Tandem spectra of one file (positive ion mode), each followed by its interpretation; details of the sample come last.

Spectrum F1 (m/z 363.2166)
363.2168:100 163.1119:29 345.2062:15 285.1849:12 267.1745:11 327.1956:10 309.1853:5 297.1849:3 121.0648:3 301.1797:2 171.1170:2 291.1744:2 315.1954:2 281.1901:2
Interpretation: The ion is C21H31O5+. Likely class: Steroids and steroid derivatives. RT = 2.8 min.
Assigned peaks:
  363.2168: C21H31O5+ precursor
  345.2062: C21H29O4+ (H2O lost)
  327.1956: C21H27O3+ (2 H2O lost)
  315.1954: C20H27O3+ (CH4O2 lost)
  309.1853: C21H25O2+ (3 H2O lost)
  301.1797: C19H25O3+ (C2H6O2 lost)
  297.1849: C20H25O2+ (CH6O3 lost)
  291.1744: C21H23O+ (H8O4 lost)
  285.1849: C19H25O2+ (C2H6O3 lost)
  281.1901: C20H25O+ (CH6O4 lost)
  267.1745: C19H23O+ (C2H8O4 lost)
  171.1170: C13H15+ (C8H16O5 lost)
  163.1119: C11H15O+
  121.0648: C8H9O+

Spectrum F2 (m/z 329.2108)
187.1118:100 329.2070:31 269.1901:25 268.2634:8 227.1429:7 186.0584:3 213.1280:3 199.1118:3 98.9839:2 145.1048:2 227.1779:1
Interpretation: Likely formula C21H28O3 ([M+H]+, ion C21H29O3+). Likely class: Prenol lipids. RT = 6.7 min.
Assigned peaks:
  269.1901: C19H25O+ (C2H4O2 lost)
  227.1429: C16H19O+ (C5H10O2 lost)
  187.1118: C13H15O+ (C8H14O2 lost)
Chance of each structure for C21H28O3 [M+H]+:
  methyl 7-oxodehydroabietate, COC(=O)C1(C)CCCC2(C)c3ccc(C(C)C)cc3C(=O)CC12 (0.49)
  COC(=O)C1(C)CCCC2(C)c3cc(O)c(C(C)C)cc3C=CC12 (0.14)
  C=C(C)c1cc(O)cc2c1CCC1C(C)(C(=O)OC)CCCC21C (0.06)
  other (0.31)

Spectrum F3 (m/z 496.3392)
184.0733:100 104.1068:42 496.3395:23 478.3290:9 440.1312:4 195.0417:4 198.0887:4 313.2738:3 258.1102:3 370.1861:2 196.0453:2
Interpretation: [M+H]+ of LPC 16:0, C24H50NO7P (rule-based lipid annotation). RT = 7.7 min.
Assigned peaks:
  496.3395: C24H51NO7P+ precursor
  478.3290: C24H49NO6P+ (H2O lost)
  195.0417: C6H12O5P+
  184.0733: C5H15NO4P+
  104.1068: C5H14NO+

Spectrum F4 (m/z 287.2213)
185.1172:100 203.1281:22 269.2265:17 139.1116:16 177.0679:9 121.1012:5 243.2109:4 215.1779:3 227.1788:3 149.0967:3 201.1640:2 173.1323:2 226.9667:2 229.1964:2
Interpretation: Likely formula C16H30O4 ([M+H]+, ion C16H31O4+). Likely class: Fatty Acyls. RT = 6.8 min.
Assigned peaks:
  203.1281: C10H19O4+ (C6H12 lost)
  185.1172: C10H17O3+ (C6H14O lost)
  139.1116: C9H15O+ (C7H16O3 lost)
  121.1012: C9H13+ (C7H18O4 lost)
Chance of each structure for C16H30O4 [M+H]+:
  Diisopropyl sebacate, CC(C)OC(=O)CCCCCCCCC(=O)OC(C)C (0.24)
  other (0.76)

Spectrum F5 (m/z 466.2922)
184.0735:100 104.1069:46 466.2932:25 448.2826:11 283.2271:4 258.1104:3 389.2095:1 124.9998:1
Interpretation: Fragments are those of a lysophosphatidylcholine. Mass fits LPC 14:1, C22H44NO7P, as [M+H]+. Double-bond position and branching are not determined. RT = 5.1 min.
Assigned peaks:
  466.2932: C22H45NO7P+ precursor
  448.2826: C22H43NO6P+ (H2O lost)
  283.2271: C17H31O3+ (C5H14NO4P lost)
  184.0735: C5H15NO4P+
  104.1069: C5H14NO+

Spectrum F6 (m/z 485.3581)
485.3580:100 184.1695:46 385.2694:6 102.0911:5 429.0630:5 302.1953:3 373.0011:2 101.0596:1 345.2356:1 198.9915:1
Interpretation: Likely formula C26H48N2O6 ([M+H]+, ion C26H49N2O6+). RT = 3.6 min.
Assigned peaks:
  485.3580: C26H49N2O6+ precursor
  385.2694: C20H37N2O5+ (C6H12O lost)
  302.1953: C15H28NO5+ (C11H21NO lost)
  184.1695: C11H22NO+
  102.0911: C5H12NO+
Chance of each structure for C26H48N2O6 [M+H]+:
  CC1(C)CC(OC(=O)CCC(=O)OC2CC(C)(C)N(CCO)C(C)(C)C2)CC(C)(C)N1CCO (0.49)
  CCON1C(C)(C)CC(OC(=O)CCC(=O)OC2CC(C)(C)N(OCC)C(C)(C)C2)CC1(C)C (0.05)
  other (0.46)

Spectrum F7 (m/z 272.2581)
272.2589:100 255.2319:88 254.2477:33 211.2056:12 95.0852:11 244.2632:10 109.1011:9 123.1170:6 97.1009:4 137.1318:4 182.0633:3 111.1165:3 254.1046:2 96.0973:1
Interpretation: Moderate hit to Myristoyl Ethanolamide, CCCCCCCCCCCCCC(=O)NCCO; C16H33NO2 as [M+H]+. The formula is firmer than the structure. In shorthand, NAE 14:0. Chain isomers are possible. (Organic nitrogen compounds / Organonitrogen compounds). RT = 7.3 min.
Assigned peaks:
  272.2589: C16H34NO2+ precursor
  255.2319: C16H31O2+ (NH3 lost)
  254.2477: C16H32NO+ (H2O lost)
  211.2056: C14H27O+ (C2H7NO lost)
  123.1170: C9H15+ (C7H19NO2 lost)
  111.1165: C8H15+ (C8H19NO2 lost)
  109.1011: C8H13+ (C8H21NO2 lost)
  97.1009: C7H13+ (C9H21NO2 lost)
  95.0852: C7H11+ (C9H23NO2 lost)

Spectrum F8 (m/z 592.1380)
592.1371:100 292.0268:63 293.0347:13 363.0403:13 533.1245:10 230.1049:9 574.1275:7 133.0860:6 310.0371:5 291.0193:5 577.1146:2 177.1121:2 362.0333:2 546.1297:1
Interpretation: The ion is best explained as C27H20F2N7O7+. RT = 2.3 min.
Assigned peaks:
  592.1371: C27H20F2N7O7+ precursor
  574.1275: C27H18F2N7O6+ (H2O lost)
  533.1245: C25H17F2N7O5+•

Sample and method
Acquired on: LTQ Velos ETD
Run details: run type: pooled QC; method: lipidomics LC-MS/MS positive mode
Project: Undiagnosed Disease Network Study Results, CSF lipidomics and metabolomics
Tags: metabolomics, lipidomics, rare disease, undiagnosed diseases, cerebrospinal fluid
